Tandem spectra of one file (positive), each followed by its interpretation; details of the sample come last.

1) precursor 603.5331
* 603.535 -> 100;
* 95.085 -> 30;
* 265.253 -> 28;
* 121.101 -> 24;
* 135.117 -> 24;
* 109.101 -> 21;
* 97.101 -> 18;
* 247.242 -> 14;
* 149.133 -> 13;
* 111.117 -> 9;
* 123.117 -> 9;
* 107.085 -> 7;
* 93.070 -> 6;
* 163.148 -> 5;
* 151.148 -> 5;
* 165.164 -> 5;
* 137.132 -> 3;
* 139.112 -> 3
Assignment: Ion C39H71O4+, likely [M+H-H2O]+ of C39H72O5; structure open. Estimated probability 0.96. Retention time: 1397 s.
Peaks: 603.535 C39H71O4+ (precursor); 265.253 C18H33O+; 247.242 C18H31+; 165.164 C12H21+; 163.148 C12H19+; 151.148 C11H19+; 149.133 C11H17+; 139.112 C9H15O+; 137.132 C10H17+; 135.117 C10H15+; 123.117 C9H15+; 121.101 C9H13+; 111.117 C8H15+; 109.101 C8H13+; 107.085 C8H11+; 97.101 C7H13+; 95.085 C7H11+; 93.070 C7H9+

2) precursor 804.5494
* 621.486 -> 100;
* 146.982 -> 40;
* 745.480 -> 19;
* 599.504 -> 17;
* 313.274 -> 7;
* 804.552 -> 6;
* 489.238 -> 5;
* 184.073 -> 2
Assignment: Ion C44H80NNaO8P+, likely [M+Na]+ of C44H80NO8P; structure open. Estimated probability 0.95. Retention time: 1127 s.
Peaks: 804.552 C44H80NNaO8P+ (precursor); 745.480 C41H71NaO8P+ loss of C3H9N; 489.238 C25H39NaO6P+; 313.274 C19H37O3+; 146.982 C2H5NaO4P+

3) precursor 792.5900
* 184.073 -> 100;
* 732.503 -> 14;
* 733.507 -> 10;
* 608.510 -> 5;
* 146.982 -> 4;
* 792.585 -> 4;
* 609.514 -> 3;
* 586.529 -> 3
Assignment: [M+H]+ of PC O-38:6, C46H82NO7P. Estimated probability 0.90. Retention time: 1198 s.
Peaks: 792.585 C46H83NO7P+ (precursor); 184.073 C5H15NO4P+

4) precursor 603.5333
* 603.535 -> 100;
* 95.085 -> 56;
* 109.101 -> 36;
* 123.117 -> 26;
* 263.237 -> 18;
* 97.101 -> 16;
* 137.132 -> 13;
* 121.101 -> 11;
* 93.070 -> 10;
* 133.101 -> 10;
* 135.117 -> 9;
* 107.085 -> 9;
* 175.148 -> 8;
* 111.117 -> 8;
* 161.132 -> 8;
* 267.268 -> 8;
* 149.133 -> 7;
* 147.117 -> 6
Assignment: Ion formula C39H71O4+; adduct and structure open. Estimated probability 1.00. Retention time: 1271 s.
Peaks: 603.535 C39H71O4+ (precursor); 267.268 C18H35O+; 263.237 C18H31O+; 175.148 C13H19+; 161.132 C12H17+; 149.133 C11H17+; 147.117 C11H15+; 137.132 C10H17+; 135.117 C10H15+; 133.101 C10H13+; 123.117 C9H15+; 121.101 C9H13+; 111.117 C8H15+; 109.101 C8H13+; 107.085 C8H11+; 97.101 C7H13+; 95.085 C7H11+; 93.070 C7H9+

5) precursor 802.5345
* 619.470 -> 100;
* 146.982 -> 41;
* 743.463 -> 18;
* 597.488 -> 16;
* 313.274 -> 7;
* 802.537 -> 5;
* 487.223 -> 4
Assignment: Ion C44H78NNaO8P+, likely [M+Na]+ of C44H78NO8P; structure open. Estimated probability 0.99. Retention time: 1046 s.
Peaks: 802.537 C44H78NNaO8P+ (precursor); 743.463 C41H69NaO8P+ loss of C3H9N; 313.274 C19H37O3+; 146.982 C2H5NaO4P+

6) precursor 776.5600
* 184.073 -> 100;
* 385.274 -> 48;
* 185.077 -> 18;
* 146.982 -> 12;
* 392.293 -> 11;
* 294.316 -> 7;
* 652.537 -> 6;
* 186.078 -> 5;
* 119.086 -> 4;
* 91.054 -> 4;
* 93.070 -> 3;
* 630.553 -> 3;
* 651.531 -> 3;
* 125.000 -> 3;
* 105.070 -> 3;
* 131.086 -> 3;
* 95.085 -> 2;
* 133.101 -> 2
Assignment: Ion formula C45H79NO7P+; adduct and structure open. Likely class: Glycerophospholipids. Estimated probability 0.99. Retention time: 1282 s.
Peaks: 392.293 C20H43NO4P+; 385.274 C25H37O3+; 294.316 C20H40N+; 184.073 C5H15NO4P+

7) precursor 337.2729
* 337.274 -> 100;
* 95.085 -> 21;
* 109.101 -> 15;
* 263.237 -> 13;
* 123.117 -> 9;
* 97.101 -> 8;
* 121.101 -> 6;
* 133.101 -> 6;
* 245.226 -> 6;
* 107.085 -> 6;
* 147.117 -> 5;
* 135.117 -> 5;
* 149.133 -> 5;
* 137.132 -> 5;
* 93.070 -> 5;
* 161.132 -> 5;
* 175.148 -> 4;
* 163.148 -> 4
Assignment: Ion formula C21H37O3+; adduct and structure open. Estimated probability 1.00. Retention time: 1345 s.
Peaks: 337.274 C21H37O3+ (precursor); 263.237 C18H31O+ loss of C3H6O2; 245.226 C18H29+ loss of C3H8O3; 175.148 C13H19+ loss of C8H18O3; 163.148 C12H19+ loss of C9H18O3; 161.132 C12H17+ loss of C9H20O3; 149.133 C11H17+ loss of C10H20O3; 147.117 C11H15+ loss of C10H22O3; 137.132 C10H17+; 135.117 C10H15+; 133.101 C10H13+; 123.117 C9H15+; 121.101 C9H13+; 109.101 C8H13+; 107.085 C8H11+; 97.101 C7H13+; 95.085 C7H11+; 93.070 C7H9+

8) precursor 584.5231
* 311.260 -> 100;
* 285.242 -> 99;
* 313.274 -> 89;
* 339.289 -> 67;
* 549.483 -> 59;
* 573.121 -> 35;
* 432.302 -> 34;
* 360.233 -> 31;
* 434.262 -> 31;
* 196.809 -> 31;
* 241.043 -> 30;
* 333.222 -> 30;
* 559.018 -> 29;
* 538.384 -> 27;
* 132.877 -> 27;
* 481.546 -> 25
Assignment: Lipid: DG 32:1 (C35H66O5, [M+NH4]+). Only the total of carbons and double bonds is known. Retention time: 1324 s.
Peaks: 339.289 C21H39O3+; 313.274 C19H37O3+; 311.260 C19H35O3+; 285.242 C17H33O3+

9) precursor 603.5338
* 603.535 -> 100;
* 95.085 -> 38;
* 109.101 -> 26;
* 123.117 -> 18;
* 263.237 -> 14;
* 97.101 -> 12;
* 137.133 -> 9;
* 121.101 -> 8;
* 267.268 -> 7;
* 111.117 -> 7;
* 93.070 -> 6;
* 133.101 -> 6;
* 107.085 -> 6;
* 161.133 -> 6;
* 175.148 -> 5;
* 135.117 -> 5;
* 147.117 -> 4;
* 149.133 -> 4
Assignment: Ion C39H71O4+, likely [M+H-H2O]+ of C39H72O5; structure open. Estimated probability 0.92. Retention time: 1041 s.
Peaks: 603.535 C39H71O4+ (precursor); 267.268 C18H35O+; 263.237 C18H31O+; 175.148 C13H19+; 161.133 C12H17+; 149.133 C11H17+; 147.117 C11H15+; 137.133 C10H17+; 135.117 C10H15+; 133.101 C10H13+; 123.117 C9H15+; 121.101 C9H13+; 111.117 C8H15+; 109.101 C8H13+; 107.085 C8H11+; 97.101 C7H13+; 95.085 C7H11+; 93.070 C7H9+

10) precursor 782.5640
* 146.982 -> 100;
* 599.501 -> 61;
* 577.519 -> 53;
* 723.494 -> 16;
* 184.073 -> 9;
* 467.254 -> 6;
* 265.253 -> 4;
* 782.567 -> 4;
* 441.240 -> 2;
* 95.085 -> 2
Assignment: [M+Na]+ of PC 34:1, C42H82NO8P. Estimated probability 0.97. Retention time: 1228 s.
Peaks: 782.567 C42H82NNaO8P+ (precursor); 723.494 C39H73NaO8P+ loss of C3H9N; 467.254 C23H41NaO6P+; 146.982 C2H5NaO4P+

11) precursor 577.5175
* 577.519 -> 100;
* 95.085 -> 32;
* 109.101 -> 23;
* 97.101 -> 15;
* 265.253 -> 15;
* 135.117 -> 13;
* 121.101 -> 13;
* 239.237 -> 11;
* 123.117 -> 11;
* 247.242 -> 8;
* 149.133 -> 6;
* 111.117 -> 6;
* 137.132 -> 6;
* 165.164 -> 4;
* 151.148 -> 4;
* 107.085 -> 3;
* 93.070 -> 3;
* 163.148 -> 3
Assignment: Ion formula C37H69O4+; adduct and structure open. Estimated probability 1.00. Retention time: 1394 s.
Peaks: 577.519 C37H69O4+ (precursor); 265.253 C18H33O+; 247.242 C18H31+; 239.237 C16H31O+; 165.164 C12H21+; 163.148 C12H19+; 151.148 C11H19+; 149.133 C11H17+; 137.132 C10H17+; 135.117 C10H15+; 123.117 C9H15+; 121.101 C9H13+; 111.117 C8H15+; 109.101 C8H13+; 107.085 C8H11+; 97.101 C7H13+; 95.085 C7H11+; 93.070 C7H9+

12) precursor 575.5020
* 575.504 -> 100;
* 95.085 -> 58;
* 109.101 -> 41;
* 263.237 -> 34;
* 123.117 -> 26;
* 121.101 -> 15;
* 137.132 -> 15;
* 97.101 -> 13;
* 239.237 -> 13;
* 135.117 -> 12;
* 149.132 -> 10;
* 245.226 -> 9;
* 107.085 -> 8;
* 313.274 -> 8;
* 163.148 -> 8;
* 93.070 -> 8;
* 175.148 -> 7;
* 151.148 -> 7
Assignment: Ion formula C37H67O4+; adduct and structure open. Estimated probability 0.99. Retention time: 1338 s.
Peaks: 575.504 C37H67O4+ (precursor); 313.274 C19H37O3+; 263.237 C18H31O+; 245.226 C18H29+; 239.237 C16H31O+; 175.148 C13H19+; 163.148 C12H19+; 151.148 C11H19+; 149.132 C11H17+; 137.132 C10H17+; 135.117 C10H15+; 123.117 C9H15+; 121.101 C9H13+; 109.101 C8H13+; 107.085 C8H11+; 97.101 C7H13+; 95.085 C7H11+; 93.070 C7H9+

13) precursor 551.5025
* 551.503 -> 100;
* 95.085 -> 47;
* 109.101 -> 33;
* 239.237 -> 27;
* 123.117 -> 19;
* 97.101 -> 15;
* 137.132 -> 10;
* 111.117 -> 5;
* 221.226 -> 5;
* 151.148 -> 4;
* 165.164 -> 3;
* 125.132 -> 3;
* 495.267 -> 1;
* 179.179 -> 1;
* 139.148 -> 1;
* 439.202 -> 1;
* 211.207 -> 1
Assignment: Ion formula C35H67O4+; adduct and structure open. Likely class: Glycerolipids. Estimated probability 1.00. Retention time: 1387 s.
Peaks: 551.503 C35H67O4+ (precursor); 239.237 C16H31O+; 221.226 C16H29+; 165.164 C12H21+; 151.148 C11H19+; 137.132 C10H17+; 125.132 C9H17+; 123.117 C9H15+; 111.117 C8H15+; 109.101 C8H13+; 97.101 C7H13+; 95.085 C7H11+

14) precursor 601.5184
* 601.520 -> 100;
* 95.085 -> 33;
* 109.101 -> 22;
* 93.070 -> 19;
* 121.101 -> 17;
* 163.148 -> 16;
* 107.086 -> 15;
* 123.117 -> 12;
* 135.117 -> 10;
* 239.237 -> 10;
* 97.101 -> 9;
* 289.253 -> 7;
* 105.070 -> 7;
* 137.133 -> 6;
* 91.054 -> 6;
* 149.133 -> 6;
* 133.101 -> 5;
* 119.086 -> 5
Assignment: Ion C39H69O4+, likely [M+H-H2O]+ of C39H70O5; structure open. Estimated probability 0.96. Retention time: 946 s.
Peaks: 601.520 C39H69O4+ (precursor); 289.253 C20H33O+; 239.237 C16H31O+; 163.148 C12H19+; 149.133 C11H17+; 137.133 C10H17+; 135.117 C10H15+; 133.101 C10H13+; 123.117 C9H15+; 121.101 C9H13+; 119.086 C9H11+; 109.101 C8H13+; 107.086 C8H11+; 105.070 C8H9+; 97.101 C7H13+; 95.085 C7H11+; 93.070 C7H9+; 91.054 C7H7+

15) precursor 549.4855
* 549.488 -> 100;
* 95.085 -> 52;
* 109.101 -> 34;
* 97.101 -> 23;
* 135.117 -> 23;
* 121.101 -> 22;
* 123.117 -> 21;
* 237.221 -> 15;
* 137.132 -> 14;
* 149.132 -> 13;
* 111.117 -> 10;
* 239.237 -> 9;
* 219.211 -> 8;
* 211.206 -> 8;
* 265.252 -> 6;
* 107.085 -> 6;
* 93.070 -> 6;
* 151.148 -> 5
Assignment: Ion C35H65O4+, likely [M+H-H2O]+ of C35H66O5; structure open. Estimated probability 0.92. Retention time: 1324 s.
Peaks: 549.488 C35H65O4+ (precursor); 265.252 C18H33O+; 239.237 C16H31O+; 237.221 C16H29O+; 219.211 C16H27+; 211.206 C14H27O+; 151.148 C11H19+; 149.132 C11H17+; 137.132 C10H17+; 135.117 C10H15+; 123.117 C9H15+; 121.101 C9H13+; 111.117 C8H15+; 109.101 C8H13+; 107.085 C8H11+; 97.101 C7H13+; 95.085 C7H11+; 93.070 C7H9+

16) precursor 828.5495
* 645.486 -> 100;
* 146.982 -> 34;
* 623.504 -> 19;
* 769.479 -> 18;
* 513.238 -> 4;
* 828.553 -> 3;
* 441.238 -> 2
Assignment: Ion C46H80NNaO8P+, likely [M+Na]+ of C46H80NO8P; structure open. Estimated probability 0.98. Retention time: 1095 s.
Peaks: 828.553 C46H80NNaO8P+ (precursor); 769.479 C43H71NaO8P+ loss of C3H9N; 513.238 C27H39NaO6P+; 146.982 C2H5NaO4P+

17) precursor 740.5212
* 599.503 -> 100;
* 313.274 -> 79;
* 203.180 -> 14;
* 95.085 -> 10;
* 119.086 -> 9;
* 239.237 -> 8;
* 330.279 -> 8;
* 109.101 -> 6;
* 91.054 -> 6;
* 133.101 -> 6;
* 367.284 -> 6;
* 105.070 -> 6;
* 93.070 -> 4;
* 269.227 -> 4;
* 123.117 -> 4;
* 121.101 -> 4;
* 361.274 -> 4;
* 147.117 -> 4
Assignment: Lipid: PE 36:4 (C41H74NO8P, [M+H]+). Only the total of carbons and double bonds is known. Retention time: 1144 s.
Peaks: 599.503 C39H67O4+ loss of C2H8NO4P; 367.284 C22H39O4+; 330.279 C22H36NO+; 313.274 C19H37O3+; 269.227 C20H29+; 239.237 C16H31O+; 203.180 C15H23+; 133.101 C10H13+; 123.117 C9H15+; 119.086 C9H11+; 109.101 C8H13+; 105.070 C8H9+; 95.085 C7H11+; 93.070 C7H9+; 91.054 C7H7+

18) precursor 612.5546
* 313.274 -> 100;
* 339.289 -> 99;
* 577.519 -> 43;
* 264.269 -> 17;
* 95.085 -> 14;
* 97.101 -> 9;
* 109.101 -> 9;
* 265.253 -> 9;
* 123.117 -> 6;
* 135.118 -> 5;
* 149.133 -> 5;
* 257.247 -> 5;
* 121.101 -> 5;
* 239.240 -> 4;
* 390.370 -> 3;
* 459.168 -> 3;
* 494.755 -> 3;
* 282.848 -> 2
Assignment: DG 16:0_18:1, C37H70O5, [M+NH4]+; diacylglycerol by its class-specific fragments. Retention time: 1391 s.
Peaks: 577.519 C37H69O4+ loss of H2O + NH3; 339.289 C21H39O3+; 313.274 C19H37O3+; 265.253 C18H33O+; 264.269 C18H34N+; 257.247 C16H33O2+; 149.133 C11H17+; 135.118 C10H15+; 123.117 C9H15+; 121.101 C9H13+; 109.101 C8H13+; 97.101 C7H13+; 95.085 C7H11+

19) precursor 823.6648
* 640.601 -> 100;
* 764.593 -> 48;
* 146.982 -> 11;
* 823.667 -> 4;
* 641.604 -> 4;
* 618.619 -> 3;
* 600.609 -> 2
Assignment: Ion C46H93N2NaO6P+, likely [M+Na]+ of C46H93N2O6P; structure open. Estimated probability 0.92. Retention time: 1422 s.
Peaks: 823.667 C46H93N2NaO6P+ (precursor); 764.593 C43H84NNaO6P+ loss of C3H9N; 146.982 C2H5NaO4P+

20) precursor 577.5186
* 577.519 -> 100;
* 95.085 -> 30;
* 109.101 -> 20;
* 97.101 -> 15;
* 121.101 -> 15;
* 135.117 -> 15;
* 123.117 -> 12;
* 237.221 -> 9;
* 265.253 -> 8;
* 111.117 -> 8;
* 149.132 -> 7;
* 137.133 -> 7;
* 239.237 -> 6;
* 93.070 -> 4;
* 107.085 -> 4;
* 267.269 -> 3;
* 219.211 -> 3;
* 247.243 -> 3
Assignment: Ion formula C37H69O4+; adduct and structure open. Likely class: Glycerolipids. Estimated probability 1.00. Retention time: 1011 s.
Peaks: 577.519 C37H69O4+ (precursor); 267.269 C18H35O+; 265.253 C18H33O+; 247.243 C18H31+; 239.237 C16H31O+; 237.221 C16H29O+; 219.211 C16H27+; 149.132 C11H17+; 137.133 C10H17+; 135.117 C10H15+; 123.117 C9H15+; 121.101 C9H13+; 111.117 C8H15+; 109.101 C8H13+; 107.085 C8H11+; 97.101 C7H13+; 95.085 C7H11+; 93.070 C7H9+

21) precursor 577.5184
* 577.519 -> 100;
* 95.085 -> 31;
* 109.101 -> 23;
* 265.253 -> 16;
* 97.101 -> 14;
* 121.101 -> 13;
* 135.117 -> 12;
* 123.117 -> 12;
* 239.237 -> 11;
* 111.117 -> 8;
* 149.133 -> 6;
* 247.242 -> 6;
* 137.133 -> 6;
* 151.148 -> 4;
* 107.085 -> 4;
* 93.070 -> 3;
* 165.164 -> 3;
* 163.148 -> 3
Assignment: Ion formula C37H69O4+; adduct and structure open. Estimated probability 1.00. Retention time: 1001 s.
Peaks: 577.519 C37H69O4+ (precursor); 265.253 C18H33O+; 247.242 C18H31+; 239.237 C16H31O+; 165.164 C12H21+; 163.148 C12H19+; 151.148 C11H19+; 149.133 C11H17+; 137.133 C10H17+; 135.117 C10H15+; 123.117 C9H15+; 121.101 C9H13+; 111.117 C8H15+; 109.101 C8H13+; 107.085 C8H11+; 97.101 C7H13+; 95.085 C7H11+; 93.070 C7H9+

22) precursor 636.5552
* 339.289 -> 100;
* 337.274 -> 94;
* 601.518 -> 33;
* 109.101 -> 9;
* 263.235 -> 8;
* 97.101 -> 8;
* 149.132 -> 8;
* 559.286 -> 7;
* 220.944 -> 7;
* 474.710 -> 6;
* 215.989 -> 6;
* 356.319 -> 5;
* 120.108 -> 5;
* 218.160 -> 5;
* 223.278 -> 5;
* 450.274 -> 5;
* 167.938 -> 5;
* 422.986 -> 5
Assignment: Head-group and chain ions give diacylglycerol: DG 18:1_18:2, C39H70O5, [M+NH4]+. Double-bond positions are not determined. Retention time: 1349 s.
Peaks: 601.518 C39H69O4+ loss of H2O + NH3; 339.289 C21H39O3+; 337.274 C21H37O3+; 149.132 C11H17+; 109.101 C8H13+; 97.101 C7H13+

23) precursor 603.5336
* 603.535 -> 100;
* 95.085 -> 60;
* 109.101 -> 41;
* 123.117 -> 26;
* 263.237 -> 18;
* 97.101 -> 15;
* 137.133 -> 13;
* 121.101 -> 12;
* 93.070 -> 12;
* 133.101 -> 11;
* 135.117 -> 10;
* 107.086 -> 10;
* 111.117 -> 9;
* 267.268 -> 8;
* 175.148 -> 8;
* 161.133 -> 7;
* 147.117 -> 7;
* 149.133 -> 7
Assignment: Ion C39H71O4+, likely [M+H-H2O]+ of C39H72O5; structure open. Estimated probability 0.92. Retention time: 1033 s.
Peaks: 603.535 C39H71O4+ (precursor); 267.268 C18H35O+; 263.237 C18H31O+; 175.148 C13H19+; 161.133 C12H17+; 149.133 C11H17+; 147.117 C11H15+; 137.133 C10H17+; 135.117 C10H15+; 133.101 C10H13+; 123.117 C9H15+; 121.101 C9H13+; 111.117 C8H15+; 109.101 C8H13+; 107.086 C8H11+; 97.101 C7H13+; 95.085 C7H11+; 93.070 C7H9+

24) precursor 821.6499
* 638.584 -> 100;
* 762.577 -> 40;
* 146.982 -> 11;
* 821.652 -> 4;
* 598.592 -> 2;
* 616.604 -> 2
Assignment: Ion C46H91N2NaO6P+, likely [M+Na]+ of C46H91N2O6P; structure open. Estimated probability 0.99. Retention time: 1377 s.
Peaks: 821.652 C46H91N2NaO6P+ (precursor); 762.577 C43H82NNaO6P+ loss of C3H9N; 146.982 C2H5NaO4P+

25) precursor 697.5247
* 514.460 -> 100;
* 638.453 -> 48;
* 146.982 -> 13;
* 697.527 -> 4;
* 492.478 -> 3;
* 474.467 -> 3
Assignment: [M+Na]+ of SM 32:1;O2, C37H75N2O6P. Estimated probability 0.97. Retention time: 963 s.
Peaks: 697.527 C37H75N2NaO6P+ (precursor); 638.453 C34H66NNaO6P+ loss of C3H9N; 146.982 C2H5NaO4P+

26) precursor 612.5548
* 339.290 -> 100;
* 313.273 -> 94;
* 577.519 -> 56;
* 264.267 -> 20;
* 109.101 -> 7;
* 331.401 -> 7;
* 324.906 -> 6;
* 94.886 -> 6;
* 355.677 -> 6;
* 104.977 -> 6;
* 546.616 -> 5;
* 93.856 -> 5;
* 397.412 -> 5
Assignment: Ion formula C37H74NO5+; adduct and structure open. Estimated probability 1.00. Retention time: 1400 s.
Peaks: 577.519 C37H69O4+ loss of H2O + NH3; 339.290 C21H39O3+; 313.273 C19H37O3+; 264.267 C18H34N+; 109.101 C8H13+

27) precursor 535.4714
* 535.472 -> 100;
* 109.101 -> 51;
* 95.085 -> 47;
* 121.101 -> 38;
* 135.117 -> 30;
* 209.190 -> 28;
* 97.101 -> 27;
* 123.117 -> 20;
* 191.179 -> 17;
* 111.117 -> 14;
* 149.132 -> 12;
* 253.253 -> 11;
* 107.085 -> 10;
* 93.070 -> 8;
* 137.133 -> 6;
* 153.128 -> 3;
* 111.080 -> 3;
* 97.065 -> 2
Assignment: Ion formula C34H63O4+; adduct and structure open. Estimated probability 0.95. Retention time: 1077 s.
Peaks: 535.472 C34H63O4+ (precursor); 253.253 C17H33O+; 209.190 C14H25O+; 191.179 C14H23+; 153.128 C10H17O+; 149.132 C11H17+; 137.133 C10H17+; 135.117 C10H15+; 123.117 C9H15+; 121.101 C9H13+; 111.117 C8H15+; 111.080 C7H11O+; 109.101 C8H13+; 107.085 C8H11+; 97.101 C7H13+; 97.065 C6H9O+; 95.085 C7H11+; 93.070 C7H9+

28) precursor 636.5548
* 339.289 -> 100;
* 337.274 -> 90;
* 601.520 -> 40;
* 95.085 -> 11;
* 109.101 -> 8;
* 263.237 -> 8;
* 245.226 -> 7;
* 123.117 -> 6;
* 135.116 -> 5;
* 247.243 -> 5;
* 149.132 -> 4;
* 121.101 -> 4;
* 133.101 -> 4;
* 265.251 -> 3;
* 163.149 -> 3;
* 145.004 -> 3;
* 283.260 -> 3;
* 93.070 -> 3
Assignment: Head-group and chain ions give diacylglycerol: DG 18:1_18:2, C39H70O5, [M+NH4]+. Retention time: 1339 s.
Peaks: 601.520 C39H69O4+ loss of H2O + NH3; 339.289 C21H39O3+; 337.274 C21H37O3+; 263.237 C18H31O+; 247.243 C18H31+; 245.226 C18H29+; 149.132 C11H17+; 135.116 C10H15+; 123.117 C9H15+; 109.101 C8H13+; 95.085 C7H11+

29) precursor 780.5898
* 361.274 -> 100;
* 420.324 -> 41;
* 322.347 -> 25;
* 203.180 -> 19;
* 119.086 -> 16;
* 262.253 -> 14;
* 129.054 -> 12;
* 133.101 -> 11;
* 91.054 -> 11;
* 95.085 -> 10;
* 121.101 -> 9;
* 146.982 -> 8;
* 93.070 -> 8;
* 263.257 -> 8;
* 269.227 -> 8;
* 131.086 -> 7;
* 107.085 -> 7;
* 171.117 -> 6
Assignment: Ion formula C45H83NO7P+; adduct and structure open. Likely class: Glycerophospholipids. Estimated probability 1.00. Retention time: 1385 s.
Peaks: 420.324 C22H47NO4P+; 361.274 C23H37O3+; 322.347 C22H44N+; 269.227 C20H29+; 262.253 C18H32N+; 203.180 C15H23+; 171.117 C13H15+; 133.101 C10H13+; 131.086 C10H11+; 129.054 C6H9O3+; 121.101 C9H13+; 119.086 C9H11+; 107.085 C8H11+; 95.085 C7H11+; 93.070 C7H9+; 91.054 C7H7+

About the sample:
Species: Homo sapiens
Mass spectrometer: LTQ Velos ETD
Sample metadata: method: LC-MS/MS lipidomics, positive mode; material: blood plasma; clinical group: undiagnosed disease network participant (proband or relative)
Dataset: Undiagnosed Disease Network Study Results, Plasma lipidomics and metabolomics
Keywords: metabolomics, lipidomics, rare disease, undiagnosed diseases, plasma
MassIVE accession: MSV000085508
